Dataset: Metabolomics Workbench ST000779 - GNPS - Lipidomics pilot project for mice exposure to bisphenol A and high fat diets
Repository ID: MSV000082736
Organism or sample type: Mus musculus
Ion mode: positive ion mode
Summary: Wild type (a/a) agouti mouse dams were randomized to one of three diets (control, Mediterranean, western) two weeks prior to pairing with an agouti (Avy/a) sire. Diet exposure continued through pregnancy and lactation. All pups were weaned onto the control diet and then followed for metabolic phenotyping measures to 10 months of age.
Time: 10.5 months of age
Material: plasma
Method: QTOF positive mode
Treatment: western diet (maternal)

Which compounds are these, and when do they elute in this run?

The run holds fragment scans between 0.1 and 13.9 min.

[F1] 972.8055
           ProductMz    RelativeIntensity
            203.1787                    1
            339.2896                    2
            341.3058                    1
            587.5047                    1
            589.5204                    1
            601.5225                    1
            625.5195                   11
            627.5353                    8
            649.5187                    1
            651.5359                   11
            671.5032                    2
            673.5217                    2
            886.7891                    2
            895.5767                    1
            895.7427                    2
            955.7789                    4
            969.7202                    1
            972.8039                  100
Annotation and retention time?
Ion formula C63H106NO6+; adduct and structure open. Class: Glycerolipids. RT 10.3 min.
Peak assignments: 339.2896 C21H39O3+; 341.3058 C21H41O3+; 587.5047 C38H67O4+; 589.5204 C38H69O4+; 601.5225 C39H69O4+; 625.5195 C41H69O4+; 627.5353 C41H71O4+; 649.5187 C43H69O4+; 651.5359 C43H71O4+; 671.5032 C45H67O4+; 673.5217 C45H69O4+; 895.7427 C60H97NO4+•; 955.7789 C63H103O6+; 972.8039 C63H106NO6+ precursor

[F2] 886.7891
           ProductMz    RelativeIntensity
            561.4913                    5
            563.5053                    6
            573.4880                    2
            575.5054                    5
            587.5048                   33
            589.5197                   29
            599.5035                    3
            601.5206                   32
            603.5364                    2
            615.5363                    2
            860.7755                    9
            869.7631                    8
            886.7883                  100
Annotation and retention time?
Ion formula C56H104NO6+; adduct and structure open. Class: Glycerolipids. RT 10.2 min.
Peak assignments: 561.4913 C36H65O4+; 563.5053 C36H67O4+; 573.4880 C37H65O4+; 575.5054 C37H67O4+; 587.5048 C38H67O4+; 589.5197 C38H69O4+; 599.5035 C39H67O4+; 601.5206 C39H69O4+; 603.5364 C39H71O4+; 615.5363 C40H71O4+; 860.7755 C54H102NO6+; 869.7631 C56H101O6+; 886.7883 C56H104NO6+ precursor

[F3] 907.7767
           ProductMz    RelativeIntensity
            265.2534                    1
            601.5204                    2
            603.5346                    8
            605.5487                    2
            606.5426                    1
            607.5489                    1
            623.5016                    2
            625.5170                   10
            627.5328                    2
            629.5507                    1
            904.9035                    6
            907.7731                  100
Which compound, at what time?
Likely formula C57H104O6 ([M+Na]+, ion C57H104NaO6+). Class: Glycerolipids. RT 10.6 min.
Peak assignments: 265.2534 C18H33O+; 605.5487 C37H74NaO4+; 623.5016 C39H68NaO4+; 625.5170 C39H70NaO4+; 627.5328 C39H72NaO4+; 907.7731 C57H104NaO6+ precursor

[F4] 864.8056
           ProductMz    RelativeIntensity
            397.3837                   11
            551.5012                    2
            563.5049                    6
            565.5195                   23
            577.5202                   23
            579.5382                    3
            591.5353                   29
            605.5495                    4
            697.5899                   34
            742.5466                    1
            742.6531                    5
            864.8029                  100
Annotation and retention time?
triacylglycerol; TG 51:1; C54H102O6; [M+NH4]+. RT 10.7 min.
Peak assignments: 397.3837 C29H49+; 563.5049 C36H67O4+; 565.5195 C36H69O4+; 577.5202 C37H69O4+; 579.5382 C37H71O4+; 591.5353 C38H71O4+; 605.5495 C39H73O4+; 864.8029 C54H106NO6+ precursor

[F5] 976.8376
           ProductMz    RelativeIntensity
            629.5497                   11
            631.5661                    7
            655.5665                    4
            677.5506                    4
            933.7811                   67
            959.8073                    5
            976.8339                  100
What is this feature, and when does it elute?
Ion formula C63H110NO6+; adduct and structure open. Class: Glycerolipids. RT 10.5 min.
Peak assignments: 629.5497 C41H73O4+; 631.5661 C41H75O4+; 655.5665 C43H75O4+; 677.5506 C45H73O4+; 933.7811 C60H103NO6+•; 959.8073 C63H107O6+; 976.8339 C63H110NO6+ precursor

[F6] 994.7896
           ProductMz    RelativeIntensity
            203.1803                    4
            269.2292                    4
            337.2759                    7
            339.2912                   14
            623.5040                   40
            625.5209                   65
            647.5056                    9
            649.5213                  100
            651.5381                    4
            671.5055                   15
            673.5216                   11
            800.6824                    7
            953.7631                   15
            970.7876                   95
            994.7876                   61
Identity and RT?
Ion formula C65H104NO6+; adduct and structure open. Class: Glycerolipids. RT 10.0 min.
Peak assignments: 203.1803 C15H23+; 269.2292 C20H29+; 337.2759 C21H37O3+; 339.2912 C21H39O3+; 623.5040 C41H67O4+; 625.5209 C41H69O4+; 647.5056 C43H67O4+; 649.5213 C43H69O4+; 651.5381 C43H71O4+; 671.5055 C45H67O4+; 673.5216 C45H69O4+; 800.6824 C50H90NO6+; 953.7631 C63H101O6+; 994.7876 C65H104NO6+ precursor

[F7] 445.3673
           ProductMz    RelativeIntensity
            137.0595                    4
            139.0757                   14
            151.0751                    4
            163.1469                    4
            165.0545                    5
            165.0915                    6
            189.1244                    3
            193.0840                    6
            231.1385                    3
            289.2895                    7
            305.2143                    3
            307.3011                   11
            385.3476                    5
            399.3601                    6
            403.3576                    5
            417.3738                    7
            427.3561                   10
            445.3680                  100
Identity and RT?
Ion formula C29H49O3+; adduct and structure open. RT 10.1 min.
Peak assignments: 137.0595 C8H9O2+; 139.0757 C8H11O2+; 151.0751 C9H11O2+; 165.0545 C9H9O3+; 165.0915 C10H13O2+; 231.1385 C15H19O2+; 289.2895 C21H37+; 305.2143 C19H29O3+; 307.3011 C21H39O+; 385.3476 C27H45O+; 403.3576 C27H47O2+; 417.3738 C28H49O2+; 445.3680 C29H49O3+ precursor

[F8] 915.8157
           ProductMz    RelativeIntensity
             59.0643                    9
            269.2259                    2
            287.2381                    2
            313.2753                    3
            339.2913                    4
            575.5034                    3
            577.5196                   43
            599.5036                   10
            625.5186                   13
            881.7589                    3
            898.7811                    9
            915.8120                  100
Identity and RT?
Ion formula C57H107N2O6+; adduct and structure open. This ion alone may not settle the call. RT 10.3 min.
Peak assignments: 287.2381 C20H31O+; 313.2753 C19H37O3+; 339.2913 C21H39O3+; 625.5186 C36H69N2O6+; 915.8120 C57H107N2O6+ precursor

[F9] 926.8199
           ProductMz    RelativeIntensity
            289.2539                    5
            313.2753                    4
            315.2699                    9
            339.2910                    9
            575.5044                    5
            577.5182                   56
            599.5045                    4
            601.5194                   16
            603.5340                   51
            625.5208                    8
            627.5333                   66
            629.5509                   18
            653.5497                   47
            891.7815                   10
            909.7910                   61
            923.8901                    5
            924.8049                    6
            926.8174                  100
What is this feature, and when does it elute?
Lipid: TG 56:5 (C59H104O6, [M+NH4]+). RT 10.5 min.
Peak assignments: 289.2539 C20H33O+; 313.2753 C19H37O3+; 315.2699 C22H35O+; 339.2910 C21H39O3+; 575.5044 C37H67O4+; 577.5182 C37H69O4+; 599.5045 C39H67O4+; 601.5194 C39H69O4+; 603.5340 C39H71O4+; 625.5208 C41H69O4+; 629.5509 C41H73O4+; 653.5497 C43H73O4+; 891.7815 C59H103O5+; 909.7910 C59H105O6+; 926.8174 C59H108NO6+ precursor

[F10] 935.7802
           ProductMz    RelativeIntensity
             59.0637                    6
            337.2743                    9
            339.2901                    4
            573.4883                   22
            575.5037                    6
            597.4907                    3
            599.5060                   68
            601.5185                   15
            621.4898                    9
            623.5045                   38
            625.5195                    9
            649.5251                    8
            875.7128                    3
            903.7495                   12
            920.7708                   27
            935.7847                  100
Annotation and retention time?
Ion formula C59H103N2O6+; adduct and structure open. This ion alone may not settle the call. RT 10.0 min.
Peak assignments: 337.2743 C21H37O3+; 339.2901 C21H39O3+; 597.4907 C39H65O4+; 599.5060 C39H67O4+; 649.5251 C43H69O4+; 875.7128 C57H95O6+; 935.7847 C59H103N2O6+ precursor

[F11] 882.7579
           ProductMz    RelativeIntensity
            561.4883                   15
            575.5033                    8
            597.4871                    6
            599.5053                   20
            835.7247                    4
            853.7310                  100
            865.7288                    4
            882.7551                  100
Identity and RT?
Likely formula C56H96O6 ([M+NH4]+, ion C56H100NO6+). Class: Glycerolipids. RT 10.0 min.
Peak assignments: 561.4883 C36H65O4+; 575.5033 C37H67O4+; 597.4871 C39H65O4+; 599.5053 C39H67O4+; 835.7247 C55H95O5+; 853.7310 C55H97O6+; 865.7288 C56H97O6+; 882.7551 C56H100NO6+ precursor

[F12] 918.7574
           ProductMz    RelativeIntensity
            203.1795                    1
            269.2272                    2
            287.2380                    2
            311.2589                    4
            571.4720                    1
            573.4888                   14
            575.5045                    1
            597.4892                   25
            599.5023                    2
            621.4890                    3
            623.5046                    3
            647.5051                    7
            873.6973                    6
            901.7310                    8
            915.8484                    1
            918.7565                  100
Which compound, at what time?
Lipid: TG 56:9 (C59H96O6, [M+NH4]+). RT 9.9 min.
Peak assignments: 203.1795 C15H23+; 269.2272 C20H29+; 287.2380 C20H31O+; 311.2589 C19H35O3+; 571.4720 C37H63O4+; 573.4888 C37H65O4+; 575.5045 C37H67O4+; 597.4892 C39H65O4+; 621.4890 C41H65O4+; 623.5046 C41H67O4+; 647.5051 C43H67O4+; 873.6973 C57H93O6+; 901.7310 C59H97O6+; 918.7565 C59H100NO6+ precursor

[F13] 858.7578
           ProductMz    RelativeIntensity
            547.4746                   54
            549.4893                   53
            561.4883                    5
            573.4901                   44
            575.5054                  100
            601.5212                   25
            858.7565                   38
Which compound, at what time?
triacylglycerol; TG 51:4; C54H96O6; [M+NH4]+. RT 10.1 min.
Peak assignments: 547.4746 C35H63O4+; 549.4893 C35H65O4+; 561.4883 C36H65O4+; 573.4901 C37H65O4+; 575.5054 C37H67O4+; 601.5212 C39H69O4+; 858.7565 C54H100NO6+ precursor

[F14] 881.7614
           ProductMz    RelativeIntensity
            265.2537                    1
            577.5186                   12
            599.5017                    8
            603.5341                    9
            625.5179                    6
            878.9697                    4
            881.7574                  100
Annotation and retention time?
Likely formula C55H102O6 ([M+Na]+, ion C55H102NaO6+). Class: Glycerolipids. RT 10.5 min.
Peak assignments: 265.2537 C18H33O+; 599.5017 C37H68NaO4+; 625.5179 C39H70NaO4+; 881.7574 C55H102NaO6+ precursor

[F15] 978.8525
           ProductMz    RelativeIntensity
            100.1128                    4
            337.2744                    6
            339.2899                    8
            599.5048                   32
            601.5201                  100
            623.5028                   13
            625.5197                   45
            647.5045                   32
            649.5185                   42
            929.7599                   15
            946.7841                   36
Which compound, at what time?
Likely formula C63H108O6 ([M+NH4]+, ion C63H112NO6+). Class: Glycerolipids. RT 10.1 min.
Peak assignments: 337.2744 C21H37O3+; 339.2899 C21H39O3+; 599.5048 C39H67O4+; 601.5201 C39H69O4+; 623.5028 C41H67O4+; 625.5197 C41H69O4+; 649.5185 C43H69O4+

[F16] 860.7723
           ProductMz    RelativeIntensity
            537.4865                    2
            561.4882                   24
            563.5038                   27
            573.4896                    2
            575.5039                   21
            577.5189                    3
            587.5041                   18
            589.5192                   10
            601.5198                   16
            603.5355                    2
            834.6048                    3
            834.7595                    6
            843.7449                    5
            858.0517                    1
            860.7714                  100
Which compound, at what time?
Ion formula C54H102NO6+; adduct and structure open. Class: Glycerolipids. RT 10.2 min.
Peak assignments: 561.4882 C36H65O4+; 563.5038 C36H67O4+; 573.4896 C37H65O4+; 575.5039 C37H67O4+; 577.5189 C37H69O4+; 587.5041 C38H67O4+; 589.5192 C38H69O4+; 601.5198 C39H69O4+; 603.5355 C39H71O4+; 834.7595 C52H100NO6+; 843.7449 C54H99O6+; 860.7714 C54H102NO6+ precursor

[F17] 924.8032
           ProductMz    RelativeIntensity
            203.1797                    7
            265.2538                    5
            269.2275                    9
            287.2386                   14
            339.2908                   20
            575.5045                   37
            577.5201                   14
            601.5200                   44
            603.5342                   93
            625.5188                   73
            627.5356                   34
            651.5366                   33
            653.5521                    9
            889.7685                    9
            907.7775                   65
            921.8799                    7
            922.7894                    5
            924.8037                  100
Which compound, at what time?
Level 3: TG 56:6 | C59H102O6 | [M+NH4]+. Only the total of carbons and double bonds is known. RT 10.3 min.
Peak assignments: 203.1797 C15H23+; 265.2538 C18H33O+; 269.2275 C20H29+; 287.2386 C20H31O+; 339.2908 C21H39O3+; 575.5045 C37H67O4+; 577.5201 C37H69O4+; 601.5200 C39H69O4+; 603.5342 C39H71O4+; 625.5188 C41H69O4+; 627.5356 C41H71O4+; 651.5366 C43H71O4+; 653.5521 C43H73O4+; 889.7685 C59H101O5+; 907.7775 C59H103O6+; 924.8037 C59H106NO6+ precursor

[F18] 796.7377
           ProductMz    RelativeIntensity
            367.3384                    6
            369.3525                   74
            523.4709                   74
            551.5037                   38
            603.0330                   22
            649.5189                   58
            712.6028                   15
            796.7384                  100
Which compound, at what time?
triacylglycerol; TG 46:0; C49H94O6; [M+NH4]+. RT 10.3 min.
Peak assignments: 367.3384 C27H43+; 369.3525 C27H45+; 551.5037 C35H67O4+; 796.7384 C49H98NO6+ precursor
